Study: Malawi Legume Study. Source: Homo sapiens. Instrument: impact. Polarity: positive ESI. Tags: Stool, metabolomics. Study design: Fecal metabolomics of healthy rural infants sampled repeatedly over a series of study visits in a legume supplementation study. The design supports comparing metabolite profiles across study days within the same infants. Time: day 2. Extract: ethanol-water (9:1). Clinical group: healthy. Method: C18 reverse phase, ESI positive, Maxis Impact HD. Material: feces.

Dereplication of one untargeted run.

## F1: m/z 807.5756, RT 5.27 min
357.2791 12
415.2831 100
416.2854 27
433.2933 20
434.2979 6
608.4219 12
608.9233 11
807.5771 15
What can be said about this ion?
Ion formula C48H80NaO8+; adduct and structure open. Likely class: Steroids and steroid derivatives.

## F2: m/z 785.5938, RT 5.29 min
221.1530 4 C14H21O2+
339.2686 6 C24H35O+
357.2797 100 C24H37O2+
358.2824 25
375.2895 19 C24H39O3+
785.5984 12 precursor
What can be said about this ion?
Ion formula C48H81O8+; adduct and structure open. Likely class: Steroids and steroid derivatives.

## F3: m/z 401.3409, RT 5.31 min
80.0111 10
93.0695 14 C7H9+
110.1087 10
119.0862 8 C9H11+
121.0937 10
127.1113 19 C8H15O+
133.1002 10
134.0980 9
135.1197 10
149.1319 11 C11H17+
161.1318 13 C12H17+
187.1474 13 C14H19+
201.1592 14
203.1796 18 C15H23+ (C12H22O2 lost)
216.1899 11
229.1960 9 C17H25+ (C10H20O2 lost)
261.1319 14
268.2708 8
273.0440 9
365.3230 20 C27H41+ (2 H2O lost)
366.3123 9
380.0001 9
383.2908 10
383.3325 100 C27H43O+ (H2O lost)
384.3029 8
384.3376 13
399.2882 11
401.3382 25 precursor
Annotation?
Ion formula C27H45O2+; adduct and structure open. Likely class: Steroids and steroid derivatives.
Structure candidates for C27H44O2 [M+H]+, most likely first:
- alfacalcidol, C=C1C(=CC=C2CCCC3(C)C2CCC3C(C)CCCC(C)C)CC(O)CC1O: 46%
- 3beta-hydroxy-5-cholesten-26-al, CC(C=O)CCCC(C)C1CCC2C3CC=C4CC(O)CCC4(C)C3CCC12C: 7%
- 25-epoxycholesterol, CC(CCC1OC1(C)C)C1CCC2C3CC=C4CC(O)CCC4(C)C3CCC12C: 6%
- something else: 41%

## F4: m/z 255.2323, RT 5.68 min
81.0707 21 C6H9+ (C10H22O2 lost)
83.0864 40 C6H11+ (C10H20O2 lost)
85.1014 23 C6H13+ (C10H18O2 lost)
95.0864 20 C7H11+ (C9H20O2 lost)
97.0660 12 C6H9O+ (C10H22O lost)
97.1021 32 C7H13+ (C9H18O2 lost)
109.1018 12 C8H13+ (C8H18O2 lost)
111.1170 16 C8H15+ (C8H16O2 lost)
115.0767 13 C6H11O2+ (C10H20 lost)
121.1016 21 C9H13+ (C7H18O2 lost)
123.1163 16 C9H15+ (C7H16O2 lost)
125.0955 21 C8H13O+ (C8H18O lost)
129.0920 13 C7H13O2+ (C9H18 lost)
135.1173 35 C10H15+ (C6H16O2 lost)
139.1120 30 C9H15O+ (C7H16O lost)
143.1067 17 C8H15O2+ (C8H16 lost)
149.1336 35
153.1284 24 C10H17O+ (C6H14O lost)
157.1224 15 C9H17O2+ (C7H14 lost)
163.1489 20
167.1431 21 C11H19O+ (C5H12O lost)
171.1375 13 C10H19O2+ (C6H12 lost)
181.1597 19 C12H21O+ (C4H10O lost)
219.2114 92 C16H27+ (2 H2O lost)
220.2145 21
237.2213 100 C16H29O+ (H2O lost)
238.2232 19
255.2334 20 precursor
What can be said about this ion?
Ion formula C16H31O2+; adduct and structure open.

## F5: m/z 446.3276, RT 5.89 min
112.0782 9
119.0505 7 C8H7O+
123.0465 7
130.0537 11
136.0779 38
137.0796 15
165.0543 39 C9H9O3+
166.0582 11
176.1324 9
182.0830 100 C9H12NO3+
184.1060 8
191.1044 6
208.0882 7
245.0700 7
271.0447 12
281.7661 7
297.0716 6
302.1227 7
307.7947 7
341.1998 10
389.0711 15
407.1472 6
411.9067 10
428.1462 8
429.1474 7
430.2689 7
444.2313 6
446.3278 17 precursor
Identity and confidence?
Ion formula C27H44NO4+; adduct and structure open. Likely class: Carboxylic acids and derivatives.

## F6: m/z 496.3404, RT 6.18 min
104.1080 20 C5H14NO+
124.9995 5 C2H6O4P+
184.0735 45 C5H15NO4P+
185.0777 4
433.2625 4
478.3318 4 C24H49NO6P+ (H2O lost)
496.3412 100 precursor
Identity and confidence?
LPC 16:0, C24H50NO7P, [M+H]+; lysophosphatidylcholine by its class-specific fragments.

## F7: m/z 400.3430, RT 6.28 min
77.0691 5
85.0287 56 C4H5O2+
86.0326 5
118.0865 66 C5H12NO2+
119.0783 8
125.1389 6
144.1020 9 C7H14NO2+
183.1787 6
199.0788 9
205.1905 5
214.0219 7
220.0243 5
254.2430 6
279.1609 6
293.2227 5
298.0256 5
301.1408 5
316.9977 5
336.3302 14
337.3399 7
341.2966 7
375.9208 8
380.3626 6
382.3334 82 C23H44NO3+ (H2O lost)
383.3394 25
398.2422 5
398.3378 18
400.3448 100 precursor
What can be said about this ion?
Ion formula C23H46NO4+; adduct and structure open.

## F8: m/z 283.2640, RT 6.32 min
83.0866 31 C6H11+
85.1026 39 C6H13+ (C12H22O2 lost)
95.0864 23 C7H11+ (C11H24O2 lost)
97.0660 19 C6H9O+ (C12H26O lost)
97.1024 33 C7H13+ (C11H22O2 lost)
109.1025 20 C8H13+ (C10H22O2 lost)
111.0814 21 C7H11O+ (C11H24O lost)
111.1172 19 C8H15+ (C10H20O2 lost)
121.1014 34 C9H13+ (C9H22O2 lost)
125.0964 29 C8H13O+ (C10H22O lost)
135.1173 39 C10H15+ (C8H20O2 lost)
139.1120 35 C9H15O+ (C9H20O lost)
143.1065 18 C8H15O2+ (C10H20 lost)
149.1329 33 C11H17+ (C7H18O2 lost)
153.1281 30 C10H17O+ (C8H18O lost)
163.1484 27
167.1436 27 C11H19O+ (C7H16O lost)
177.1638 26
181.1593 21 C12H21O+ (C6H14O lost)
185.1532 18 C11H21O2+ (C7H14 lost)
191.1805 16
195.1746 16 C13H23O+ (C5H12O lost)
209.1915 17 C14H25O+ (C4H10O lost)
247.2424 93 C18H31+ (2 H2O lost)
248.2453 17
265.2532 100 C18H33O+ (H2O lost)
266.2567 22
283.2634 23 precursor
Best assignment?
Ion formula C18H35O2+; adduct and structure open.

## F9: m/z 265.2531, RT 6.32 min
81.0705 7 C6H9+ (C12H24O lost)
83.0856 7 C6H11+ (C12H22O lost)
85.0651 5 C5H9O+ (C13H24 lost)
93.0705 3 C7H9+ (C11H24O lost)
95.0868 11 C7H11+ (C11H22O lost)
97.0639 3 C6H9O+ (C12H24 lost)
97.1018 12 C7H13+ (C11H20O lost)
107.0880 6
109.1018 9 C8H13+ (C10H20O lost)
111.0821 7
111.1167 4 C8H15+ (C10H18O lost)
121.1023 12 C9H13+ (C9H20O lost)
123.1145 7
125.0972 2 C8H13O+ (C10H20 lost)
125.1353 3
135.1180 12 C10H15+ (C8H18O lost)
137.1351 4
139.1129 3 C9H15O+ (C9H18 lost)
143.1466 2
149.1347 11
153.1256 2
163.1490 3 C12H19+ (C6H14O lost)
164.1528 2
165.1630 4 C12H21+ (C6H12O lost)
177.1691 3
247.2422 35 C18H31+ (H2O lost)
248.2460 9
265.2524 100 precursor
Which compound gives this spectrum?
Ion formula C18H33O+; adduct and structure open. Likely class: Fatty Acyls.

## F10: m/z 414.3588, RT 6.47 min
86.0968 46 C5H12N+
132.1028 93 C6H14NO2+
133.1040 6
350.3399 14
396.3490 100 C24H46NO3+ (H2O lost)
397.3531 31
398.3532 6
What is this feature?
Ion formula C24H48NO4+; adduct and structure open.

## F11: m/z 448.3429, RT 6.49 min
120.0813 85 C8H10N+
121.0830 7
166.0855 100 C9H12NO2+
167.0908 12
430.2699 6
430.3326 74 C27H44NO3+ (H2O lost)
431.3333 17
Which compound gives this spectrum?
Ion formula C27H46NO4+; adduct and structure open.

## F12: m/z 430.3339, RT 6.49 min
85.0274 8 C4H5O2+
85.1038 8
86.9916 8
95.0872 10
117.0672 8
120.0803 70 C8H10N+
121.0849 12
128.1096 8
132.1002 14
162.9649 10
166.0498 10 C8H8NO3+
166.0871 100 C9H12NO2+
226.9215 8
249.1118 10
266.8406 8
274.0975 8
318.7505 10
334.1818 12
369.1936 8
371.1830 25
373.1690 9
373.2368 11
383.6846 10
384.1973 8
384.3245 9 C26H42NO+ (CH2O2 lost)
391.1537 9
428.1950 9
428.3583 12
Best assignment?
Ion formula C27H44NO3+; adduct and structure open.

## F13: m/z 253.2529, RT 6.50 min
81.0707 26 C6H9+ (C11H24O lost)
83.0856 8 C6H11+ (C11H22O lost)
95.0867 4 C7H11+ (C10H22O lost)
97.1007 7 C7H13+ (C10H20O lost)
109.1000 16
111.1144 5
113.1265 4
123.1171 36 C9H15+ (C8H18O lost)
124.1201 5
141.1276 91 C9H17O+ (C8H16 lost)
142.1293 8
169.1583 9 C11H21O+ (C6H12 lost)
235.2415 22 C17H31+ (H2O lost)
236.2347 6
253.2530 100 precursor
Which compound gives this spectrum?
Ion formula C17H33O+; adduct and structure open.

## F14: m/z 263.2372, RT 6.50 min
81.0709 6 C6H9+ (C12H22O lost)
83.0868 14 C6H11+ (C12H20O lost)
91.0540 7 C7H7+ (C11H24O lost)
95.0850 18 C7H11+ (C11H20O lost)
107.0612 8
107.0854 12 C8H11+ (C10H20O lost)
121.1017 11 C9H13+ (C9H18O lost)
129.1061 5
133.1007 5 C10H13+ (C8H18O lost)
135.0930 6
135.1165 8 C10H15+ (C8H16O lost)
137.0917 5
141.1281 13 C9H17O+ (C9H14 lost)
143.0864 7
147.1149 7
149.1544 5
151.1526 12
159.1205 7
169.1581 7 C11H21O+ (C7H10 lost)
175.1494 6 C13H19+ (C5H12O lost)
210.0243 6
235.0844 7
242.1378 6
244.1011 5
245.2089 12
263.2372 100 precursor
Annotation?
Ion formula C18H31O+; adduct and structure open.

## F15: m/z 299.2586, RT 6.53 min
81.0704 7 C6H9+
83.0864 9 C6H11+
95.0871 5
97.1019 11 C7H13+
107.0861 6 C8H11+ (C10H24O3 lost)
109.1019 6 C8H13+ (C10H22O3 lost)
111.1179 8 C8H15+ (C10H20O3 lost)
123.1164 7 C9H15+ (C9H20O3 lost)
125.1338 4 C9H17+ (C9H18O3 lost)
141.1280 37 C9H17O+ (C9H18O2 lost)
151.1129 3 C10H15O+ (C8H20O2 lost)
161.1315 3
165.1264 4
167.1422 3
175.1493 3
179.1433 4
179.1806 2 C13H23+ (C5H12O3 lost)
181.1606 3 C12H21O+ (C6H14O2 lost)
193.1597 3
235.2413 3 C17H31+ (CH2O2 + H2O lost)
245.2262 11 C18H29+ (3 H2O lost)
253.2525 19 C17H33O+ (CH2O2 lost)
254.2549 3
263.2374 16 C18H31O+ (2 H2O lost)
264.2383 5
281.2478 19 C18H33O2+ (H2O lost)
282.2523 4
299.2582 100 precursor
Annotation?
Ion formula C18H35O3+; adduct and structure open. Likely class: Fatty Acyls.

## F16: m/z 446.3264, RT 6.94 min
123.0454 5 C7H7O2+
136.0763 48 C8H10NO+
147.0452 4 C9H7O2+
165.0535 15
182.0813 100 C9H12NO3+
183.0832 10
446.3263 25
What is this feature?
Ion formula C27H44NO4+; adduct and structure open.

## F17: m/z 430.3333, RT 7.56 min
120.0810 83 C8H10N+
121.0846 5
166.0872 100 C9H12NO2+
167.0894 15
265.2528 4 C18H33O+ (C9H11NO2 lost)
430.3322 18 precursor
Which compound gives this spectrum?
Ion C27H44NO3+, likely [M+H]+ of C27H43NO3; structure open. Likely class: Carboxylic acids and derivatives.

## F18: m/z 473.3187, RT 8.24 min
84.0548 4
173.0373 11 C7H10O3P+
175.0898 6
231.2150 4
249.0718 49
250.0738 6
285.8069 4
305.1298 53 C17H22O3P+ (C12H24 lost)
306.1314 9
361.1919 100 C21H30O3P+ (C8H16 lost)
362.1663 8
362.1997 24 C21H31O3P+•
363.1940 7
398.9367 5
417.1852 4
417.2507 47
418.2617 11 C25H39O3P+•
471.3268 5
471.3595 6
473.3175 80 precursor
Which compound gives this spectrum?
Ion C29H46O3P+, likely [M+H]+ of C29H45O3P; structure open. Likely class: Benzene and substituted derivatives.
Structure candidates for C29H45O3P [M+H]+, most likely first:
- CC(C)(C)c1ccc(OP(C)(=O)Oc2ccc(C(C)(C)C)cc2C(C)(C)C)c(C(C)(C)C)c1: 25%
- bis(2,4-ditert-butylphenyl) methyl phosphite, COP(Oc1ccc(C(C)(C)C)cc1C(C)(C)C)Oc1ccc(C(C)(C)C)cc1C(C)(C)C: 14%
- Cc1cc(C(C)(C)C)c(OP(O)Oc2ccc(C(C)(C)C)cc2C(C)(C)C)c(C(C)(C)C)c1: 11%
- something else: 50%

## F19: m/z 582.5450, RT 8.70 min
252.2693 15 C17H34N+
264.2686 100 C18H34N+
265.2729 16
266.2753 4
282.2753 11
546.5190 19
547.5308 5
564.5346 72 C36H70NO3+ (H2O lost)
565.5428 30
566.5410 4
Annotation?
Ion C36H72NO4+, likely [M+H]+ of C36H71NO4; structure open. Likely class: Sphingolipids.

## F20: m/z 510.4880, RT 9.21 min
224.2368 4 C15H30N+
236.2367 34 C16H30N+
237.2383 5
252.2701 9 C17H34N+
254.2515 14
264.2686 68 C18H34N+
265.2750 15
282.2818 19 C18H36NO+
462.4649 6 C31H60NO+ (CH4O2 lost)
474.4679 15 C32H60NO+ (2 H2O lost)
475.4708 6
492.4783 100 C32H62NO2+ (H2O lost)
493.4794 33
494.5002 7
What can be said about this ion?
Lipid: Cer 32:1;O2 (C32H63NO3, [M+H]+).

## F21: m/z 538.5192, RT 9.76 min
252.2695 6 C17H34N+
264.2686 100 C18H34N+
265.2717 19
282.2777 13
283.2821 6
502.4977 6 C34H64NO+ (2 H2O lost)
520.5070 65 C34H66NO2+ (H2O lost)
521.5142 24
522.5108 4
What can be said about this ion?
Head-group and chain ions give ceramide: Cer 18:1;O2/16:0, C34H67NO3, [M+H]+.

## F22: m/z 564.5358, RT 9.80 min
81.8819 12
90.9772 13
158.9646 69
174.9928 9
200.9494 12
223.9623 10
226.9240 21
226.9518 78
261.9253 11
264.2695 86 C18H34N+
265.2731 43
272.9646 17
282.2802 29 C18H36NO+
283.2803 13
310.3061 20
333.1647 10
358.9701 11
362.9259 39
378.9554 11
430.9099 12
430.9402 11
515.3106 17
546.5299 100 C36H68NO2+ (H2O lost)
547.5371 30
561.3217 23
561.3818 17
561.5056 44
562.3229 34
What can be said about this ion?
Lipid: Cer 18:1;O2/18:1 (C36H69NO3, [M+H]+). Double-bond positions are not determined.
